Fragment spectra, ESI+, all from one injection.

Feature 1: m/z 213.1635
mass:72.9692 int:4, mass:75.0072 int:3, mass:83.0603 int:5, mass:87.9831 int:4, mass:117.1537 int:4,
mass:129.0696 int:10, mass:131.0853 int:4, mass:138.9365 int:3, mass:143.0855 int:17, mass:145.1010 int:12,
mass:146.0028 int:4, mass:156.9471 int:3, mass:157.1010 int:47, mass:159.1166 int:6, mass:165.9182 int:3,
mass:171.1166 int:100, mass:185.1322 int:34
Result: Composition C16H21+; not identified further. It comes off at 18.4 min.
Peak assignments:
  m/z 129.0696 C10H9+ (loss of C6H12)
  m/z 143.0855 C11H11+ (loss of C5H10)
  m/z 145.1010 C11H13+ (loss of C5H8)
  m/z 157.1010 C12H13+ (loss of C4H8)
  m/z 159.1166 C12H15+ (loss of C4H6)
  m/z 171.1166 C13H15+ (loss of C3H6)
  m/z 185.1322 C14H17+ (loss of C2H4)
Candidates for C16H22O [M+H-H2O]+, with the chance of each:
  1,4a-dimethyl-2,3,4,9,10,10a-hexahydrophenanthren-1-ol, CC1(O)CCCC2(C)c3ccccc3CCC12: 0.13
  1,1,4a-trimethyl-3,4,9,9a-tetrahydro-2H-fluoren-9-ol, CC1(C)CCCC2(C)c3ccccc3C(O)C12: 0.07
  2,4a-dimethyl-1,3,4,9,10,10a-hexahydrophenanthren-2-ol, CC1(O)CCC2(C)c3ccccc3CCC2C1: 0.05
  something else: 0.75

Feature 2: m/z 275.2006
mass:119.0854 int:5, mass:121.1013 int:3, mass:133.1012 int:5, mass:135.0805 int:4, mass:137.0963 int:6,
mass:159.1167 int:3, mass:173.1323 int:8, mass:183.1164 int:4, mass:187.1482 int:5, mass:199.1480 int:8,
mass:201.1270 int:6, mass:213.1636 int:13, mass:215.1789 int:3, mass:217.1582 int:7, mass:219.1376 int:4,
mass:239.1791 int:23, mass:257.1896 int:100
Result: Ion C18H27O2+, likely [M+H]+ of C18H26O2; structure open. It comes off at 17.6 min.
Peak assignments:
  m/z 119.0854 C9H11+
  m/z 133.1012 C10H13+
  m/z 137.0963 C9H13O+
  m/z 173.1323 C13H17+
  m/z 187.1482 C14H19+ (loss of C4H8O2)
  m/z 199.1480 C15H19+ (loss of C3H8O2)
  m/z 201.1270 C14H17O+ (loss of C4H10O)
  m/z 213.1636 C16H21+ (loss of C2H6O2)
  m/z 217.1582 C15H21O+ (loss of C3H6O)
  m/z 239.1791 C18H23+ (loss of 2 H2O)
  m/z 257.1896 C18H25O+ (loss of H2O)
Candidates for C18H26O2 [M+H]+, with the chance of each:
  CC(=O)C=CC=C(C)C=CC1=C(C)C(O)CCC1(C)C: 0.21
  CC(=O)C=CC=C(C)C=CC12OC1(C)CCCC2(C)C: 0.13
  Apo-13-zeaxanthinone, CC(=O)C=CC=C(C)C=CC1=C(C)CC(O)CC1(C)C: 0.11
  something else: 0.55

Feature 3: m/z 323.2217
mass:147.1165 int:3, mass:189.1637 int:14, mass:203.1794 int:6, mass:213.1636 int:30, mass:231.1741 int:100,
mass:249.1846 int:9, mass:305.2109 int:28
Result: Composition C19H31O4+; not identified further. It comes off at 22.3 min.
Peak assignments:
  m/z 189.1637 C14H21+
  m/z 203.1794 C15H23+
  m/z 213.1636 C16H21+
  m/z 231.1741 C16H23O+ (loss of C3H8O3)
  m/z 249.1846 C16H25O2+ (loss of C3H6O2)
  m/z 305.2109 C19H29O3+ (loss of H2O)

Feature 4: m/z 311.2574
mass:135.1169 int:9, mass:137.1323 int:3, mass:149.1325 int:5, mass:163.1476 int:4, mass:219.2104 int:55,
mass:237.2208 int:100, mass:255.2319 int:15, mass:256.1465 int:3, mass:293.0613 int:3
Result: Composition C19H35O3+; not identified further. It comes off at 22.8 min.
Peak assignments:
  m/z 135.1169 C10H15+
  m/z 149.1325 C11H17+
  m/z 163.1476 C12H19+
  m/z 219.2104 C16H27+ (loss of C3H8O3)
  m/z 237.2208 C16H29O+ (loss of C3H6O2)
  m/z 255.2319 C16H31O2+ (loss of C3H4O)

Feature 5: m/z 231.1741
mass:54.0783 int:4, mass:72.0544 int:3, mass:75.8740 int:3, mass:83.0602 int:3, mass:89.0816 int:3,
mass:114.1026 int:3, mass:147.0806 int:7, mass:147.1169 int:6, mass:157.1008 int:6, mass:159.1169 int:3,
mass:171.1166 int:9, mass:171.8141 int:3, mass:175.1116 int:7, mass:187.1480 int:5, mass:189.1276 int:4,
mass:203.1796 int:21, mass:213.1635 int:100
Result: Composition C16H23O+; not identified further. Co-elutes with scan 3, which gives this ion as a fragment: possibly formed in the source. It comes off at 22.3 min.
Peak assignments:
  m/z 147.0806 C10H11O+ (loss of C6H12)
  m/z 147.1169 C11H15+ (loss of C5H8O)
  m/z 157.1008 C12H13+ (loss of C4H10O)
  m/z 171.1166 C13H15+ (loss of C3H8O)
  m/z 175.1116 C12H15O+ (loss of C4H8)
  m/z 187.1480 C14H19+ (loss of C2H4O)
  m/z 189.1276 C13H17O+ (loss of C3H6)
  m/z 203.1796 C15H23+ (loss of CO)
  m/z 213.1635 C16H21+ (loss of H2O)

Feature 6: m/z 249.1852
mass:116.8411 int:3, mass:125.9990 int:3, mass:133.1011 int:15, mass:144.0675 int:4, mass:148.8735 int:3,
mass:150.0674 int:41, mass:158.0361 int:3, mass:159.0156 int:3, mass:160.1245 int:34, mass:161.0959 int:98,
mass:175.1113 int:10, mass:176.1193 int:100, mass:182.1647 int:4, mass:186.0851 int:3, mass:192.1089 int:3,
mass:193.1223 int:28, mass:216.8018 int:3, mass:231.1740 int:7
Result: Composition C16H25O2+; not identified further. It comes off at 22.7 min.
Peak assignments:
  m/z 133.1011 C10H13+
  m/z 150.0674 C9H10O2+•
  m/z 160.1245 C12H16+•
  m/z 161.0959 C11H13O+ (loss of C5H12O)
  m/z 175.1113 C12H15O+ (loss of C4H10O)
  m/z 176.1193 C12H16O+•
  m/z 193.1223 C12H17O2+ (loss of C4H8)
  m/z 231.1740 C16H23O+ (loss of H2O)

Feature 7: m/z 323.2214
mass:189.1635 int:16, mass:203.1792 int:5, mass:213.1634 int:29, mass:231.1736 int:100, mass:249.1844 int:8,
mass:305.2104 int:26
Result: Composition C19H31O4+; not identified further. It comes off at 18.4 min.
Peak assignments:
  m/z 189.1635 C14H21+
  m/z 203.1792 C15H23+
  m/z 213.1634 C16H21+
  m/z 231.1736 C16H23O+ (loss of C3H8O3)
  m/z 249.1844 C16H25O2+ (loss of C3H6O2)
  m/z 305.2104 C19H29O3+ (loss of H2O)

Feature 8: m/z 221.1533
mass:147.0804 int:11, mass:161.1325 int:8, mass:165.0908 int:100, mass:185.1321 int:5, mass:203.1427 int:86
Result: Composition C14H21O2+; not identified further. It comes off at 23.3 min.
Peak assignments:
  m/z 147.0804 C10H11O+ (loss of C4H10O)
  m/z 161.1325 C12H17+ (loss of C2H4O2)
  m/z 165.0908 C10H13O2+ (loss of C4H8)
  m/z 185.1321 C14H17+ (loss of 2 H2O)
  m/z 203.1427 C14H19O+ (loss of H2O)

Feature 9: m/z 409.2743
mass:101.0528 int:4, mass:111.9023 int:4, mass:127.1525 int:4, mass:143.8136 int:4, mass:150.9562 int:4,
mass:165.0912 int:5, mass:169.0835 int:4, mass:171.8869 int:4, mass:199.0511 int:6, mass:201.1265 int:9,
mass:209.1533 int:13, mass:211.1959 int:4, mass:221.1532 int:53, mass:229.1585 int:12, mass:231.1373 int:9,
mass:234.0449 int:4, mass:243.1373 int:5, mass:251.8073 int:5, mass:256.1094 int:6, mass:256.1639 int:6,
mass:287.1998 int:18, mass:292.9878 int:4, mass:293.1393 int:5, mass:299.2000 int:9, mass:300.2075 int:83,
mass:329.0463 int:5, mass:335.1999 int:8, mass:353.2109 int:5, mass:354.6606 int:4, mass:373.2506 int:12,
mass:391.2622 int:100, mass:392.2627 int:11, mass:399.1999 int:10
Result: Best ion formula, uncertain: C27H37O3+. It comes off at 26.4 min.
Peak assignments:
  m/z 165.0912 C10H13O2+
  m/z 201.1265 C14H17O+
  m/z 209.1533 C13H21O2+
  m/z 221.1532 C14H21O2+
  m/z 229.1585 C16H21O+
  m/z 231.1373 C15H19O2+
  m/z 243.1373 C16H19O2+
  m/z 287.1998 C19H27O2+
  m/z 299.2000 C20H27O2+
  m/z 300.2075 C20H28O2+•
  m/z 335.1999 C23H27O2+ (loss of C4H10O)
  m/z 353.2109 C23H29O3+ (loss of C4H8)
  m/z 391.2622 C27H35O2+ (loss of H2O)

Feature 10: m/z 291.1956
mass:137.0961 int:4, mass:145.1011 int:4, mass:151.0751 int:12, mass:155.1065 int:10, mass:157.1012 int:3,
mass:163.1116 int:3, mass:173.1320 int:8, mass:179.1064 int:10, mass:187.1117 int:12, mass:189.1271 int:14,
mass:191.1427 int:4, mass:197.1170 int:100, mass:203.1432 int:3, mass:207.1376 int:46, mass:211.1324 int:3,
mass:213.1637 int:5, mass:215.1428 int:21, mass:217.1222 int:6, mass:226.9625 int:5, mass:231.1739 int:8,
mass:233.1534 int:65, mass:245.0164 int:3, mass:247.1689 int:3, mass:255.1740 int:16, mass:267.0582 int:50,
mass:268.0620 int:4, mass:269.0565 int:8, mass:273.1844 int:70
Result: Composition C18H27O3+; not identified further. It comes off at 14.9 min.
Peak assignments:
  m/z 137.0961 C9H13O+
  m/z 145.1011 C11H13+
  m/z 151.0751 C9H11O2+
  m/z 155.1065 C9H15O2+
  m/z 173.1320 C13H17+
  m/z 179.1064 C11H15O2+
  m/z 187.1117 C13H15O+
  m/z 189.1271 C13H17O+
  m/z 191.1427 C13H19O+
  m/z 197.1170 C11H17O3+ (loss of C7H10)
  m/z 207.1376 C13H19O2+ (loss of C5H8O)
  m/z 213.1637 C16H21+ (loss of C2H6O3)
  m/z 215.1428 C15H19O+ (loss of C3H8O2)
  m/z 217.1222 C14H17O2+ (loss of C4H10O)
  m/z 231.1739 C16H23O+ (loss of C2H4O2)
  m/z 233.1534 C15H21O2+ (loss of C3H6O)
  m/z 255.1740 C18H23O+ (loss of 2 H2O)
  m/z 273.1844 C18H25O2+ (loss of H2O)

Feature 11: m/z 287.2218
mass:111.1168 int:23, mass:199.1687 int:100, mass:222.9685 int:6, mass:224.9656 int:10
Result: Ion C16H31O4+, likely [M+H]+ of C16H30O4; structure open. It comes off at 26.9 min.
Peak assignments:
  m/z 111.1168 C8H15+
  m/z 199.1687 C12H23O2+ (loss of C4H8O2)
Candidates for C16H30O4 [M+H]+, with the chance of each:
  2,2,4-Trimethyl-1,3-pentadienol diisobutyrate, CC(C)C(=O)OCC(C)(C)C(OC(=O)C(C)C)C(C)C: 0.19
  CCCOC(=O)C(C)(C)CCC(C)(C)C(=O)OCCC (in silico): 0.04
  dipropyl 2-(2-methylpropyl)-2-propan-2-ylpropanedioate, CCCOC(=O)C(CC(C)C)(C(=O)OCCC)C(C)C: 0.03
  something else: 0.74

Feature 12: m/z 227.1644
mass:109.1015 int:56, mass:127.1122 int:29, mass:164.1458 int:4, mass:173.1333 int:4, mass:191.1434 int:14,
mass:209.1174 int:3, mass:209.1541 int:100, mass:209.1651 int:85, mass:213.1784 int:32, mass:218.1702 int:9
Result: Ion C13H23O3+, likely [M+H]+ of C13H22O3; structure open. It comes off at 7.3 min.
Peak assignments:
  m/z 109.1015 C8H13+
  m/z 127.1122 C8H15O+
  m/z 191.1434 C13H19O+ (loss of 2 H2O)
  m/z 209.1541 C13H21O2+ (loss of H2O)

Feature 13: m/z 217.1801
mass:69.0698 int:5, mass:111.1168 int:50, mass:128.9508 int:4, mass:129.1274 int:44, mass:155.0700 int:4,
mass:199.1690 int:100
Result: Ion C12H25O3+, likely [M+H]+ of C12H24O3; structure open. It comes off at 19.0 min.
Peak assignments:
  m/z 69.0698 C5H9+
  m/z 111.1168 C8H15+
  m/z 129.1274 C8H17O+ (loss of C4H8O2)
  m/z 199.1690 C12H23O2+ (loss of H2O)
Candidates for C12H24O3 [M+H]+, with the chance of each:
  CC(C)C(=O)OCC(C)(C)C(O)C(C)C: 0.10
  3-hydroxy-2,4,4-trimethylpentyl 2-methylpropanoate, CC(C)C(=O)OCC(C)C(O)C(C)(C)C: 0.03
  something else: 0.87

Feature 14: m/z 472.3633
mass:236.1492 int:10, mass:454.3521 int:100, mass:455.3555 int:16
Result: Best formula C26H49NO6 as [M+H]+; not identified further. It comes off at 22.9 min.
Peak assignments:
  m/z 236.1492 C10H22NO5+
  m/z 454.3521 C26H48NO5+ (loss of H2O)

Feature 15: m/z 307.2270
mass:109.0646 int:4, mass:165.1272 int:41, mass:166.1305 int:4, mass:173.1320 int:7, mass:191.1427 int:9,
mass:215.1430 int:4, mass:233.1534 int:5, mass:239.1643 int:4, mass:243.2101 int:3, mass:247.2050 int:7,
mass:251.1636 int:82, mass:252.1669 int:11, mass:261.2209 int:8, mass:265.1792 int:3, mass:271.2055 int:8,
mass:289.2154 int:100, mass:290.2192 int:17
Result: Composition C19H31O3+; not identified further. It comes off at 22.4 min.
Peak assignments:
  m/z 165.1272 C11H17O+
  m/z 173.1320 C13H17+
  m/z 191.1427 C13H19O+
  m/z 233.1534 C15H21O2+ (loss of C4H10O)
  m/z 247.2050 C17H27O+ (loss of C2H4O2)
  m/z 251.1636 C15H23O3+ (loss of C4H8)
  m/z 261.2209 C18H29O+ (loss of CH2O2)
  m/z 271.2055 C19H27O+ (loss of 2 H2O)
  m/z 289.2154 C19H29O2+ (loss of H2O)

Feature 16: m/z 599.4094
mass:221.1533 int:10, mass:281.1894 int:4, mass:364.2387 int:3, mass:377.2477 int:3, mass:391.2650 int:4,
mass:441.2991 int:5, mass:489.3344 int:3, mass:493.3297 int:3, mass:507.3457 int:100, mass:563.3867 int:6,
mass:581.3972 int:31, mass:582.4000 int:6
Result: Best ion formula, uncertain: C40H55O4+. It comes off at 20.7 min.
Peak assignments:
  m/z 221.1533 C14H21O2+
  m/z 441.2991 C28H41O4+
  m/z 507.3457 C33H47O4+ (loss of C7H8)
  m/z 563.3867 C40H51O2+ (loss of 2 H2O)
  m/z 581.3972 C40H53O3+ (loss of H2O)

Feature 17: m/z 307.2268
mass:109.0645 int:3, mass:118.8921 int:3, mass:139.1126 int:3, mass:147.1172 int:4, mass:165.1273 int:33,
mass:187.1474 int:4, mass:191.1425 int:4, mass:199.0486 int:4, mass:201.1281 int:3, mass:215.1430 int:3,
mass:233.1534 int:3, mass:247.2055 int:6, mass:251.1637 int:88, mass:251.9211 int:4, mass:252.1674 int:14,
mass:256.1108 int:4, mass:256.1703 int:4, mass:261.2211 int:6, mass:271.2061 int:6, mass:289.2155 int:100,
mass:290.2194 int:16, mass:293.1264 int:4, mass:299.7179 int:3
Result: Ion C19H31O3+, likely [M+H]+ of C19H30O3; structure open. It comes off at 27.1 min.
Peak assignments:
  m/z 165.1273 C11H17O+
  m/z 247.2055 C17H27O+ (loss of C2H4O2)
  m/z 251.1637 C15H23O3+ (loss of C4H8)
  m/z 261.2211 C18H29O+ (loss of CH2O2)
  m/z 271.2061 C19H27O+ (loss of 2 H2O)
  m/z 289.2155 C19H29O2+ (loss of H2O)
Candidates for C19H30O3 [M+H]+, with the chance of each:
  9-(3-methyl-5-pentylfuran-2-yl)non-8-enoic acid, CCCCCc1cc(C)c(C=CCCCCCCC(=O)O)o1: 0.10
  CCC(C)C=CC1C=CC(=O)C1CCCCCCCC(=O)O: 0.06
  something else: 0.84

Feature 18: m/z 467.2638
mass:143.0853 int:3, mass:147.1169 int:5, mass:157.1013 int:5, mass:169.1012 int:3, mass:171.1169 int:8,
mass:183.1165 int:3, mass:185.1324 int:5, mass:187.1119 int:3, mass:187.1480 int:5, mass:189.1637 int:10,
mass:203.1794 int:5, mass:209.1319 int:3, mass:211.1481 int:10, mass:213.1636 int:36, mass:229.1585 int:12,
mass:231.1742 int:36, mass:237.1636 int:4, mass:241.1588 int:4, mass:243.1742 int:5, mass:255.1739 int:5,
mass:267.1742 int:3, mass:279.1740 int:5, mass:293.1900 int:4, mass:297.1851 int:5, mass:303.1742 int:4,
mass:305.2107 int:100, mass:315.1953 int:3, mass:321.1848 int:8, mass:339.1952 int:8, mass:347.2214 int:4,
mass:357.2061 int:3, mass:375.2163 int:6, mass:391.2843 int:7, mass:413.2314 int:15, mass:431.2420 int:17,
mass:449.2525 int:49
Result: Composition C25H39O8+; not identified further. It comes off at 17.8 min.
Peak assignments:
  m/z 147.1169 C11H15+
  m/z 157.1013 C12H13+
  m/z 171.1169 C13H15+
  m/z 185.1324 C14H17+
  m/z 187.1480 C14H19+
  m/z 189.1637 C14H21+
  m/z 203.1794 C15H23+
  m/z 211.1481 C16H19+
  m/z 213.1636 C16H21+
  m/z 229.1585 C16H21O+
  m/z 231.1742 C16H23O+
  m/z 237.1636 C18H21+
  m/z 243.1742 C17H23O+
  m/z 255.1739 C18H23O+
  m/z 305.2107 C19H29O3+
  m/z 321.1848 C22H25O2+
  m/z 339.1952 C22H27O3+
  m/z 375.2163 C22H31O5+ (loss of C3H8O3)
  m/z 413.2314 C25H33O5+ (loss of 3 H2O)
  m/z 431.2420 C25H35O6+ (loss of 2 H2O)
  m/z 449.2525 C25H37O7+ (loss of H2O)

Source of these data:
Sample origin: Cladophora sp.
Mass spectrometer: LTQ Orbitrap
Preparation in this study: Cultures with HP-20 resin, cells and resin extracted with ethyl acetate, dissolved in methanol at 1 mg/mL; ACE C18 column, water/acetonitrile with 0.1% formic acid gradient, LTQ Orbitrap, positive ESI, data-dependent MS/MS.
Extract: ethyl acetate
Material: seaweed tissue extract
Project: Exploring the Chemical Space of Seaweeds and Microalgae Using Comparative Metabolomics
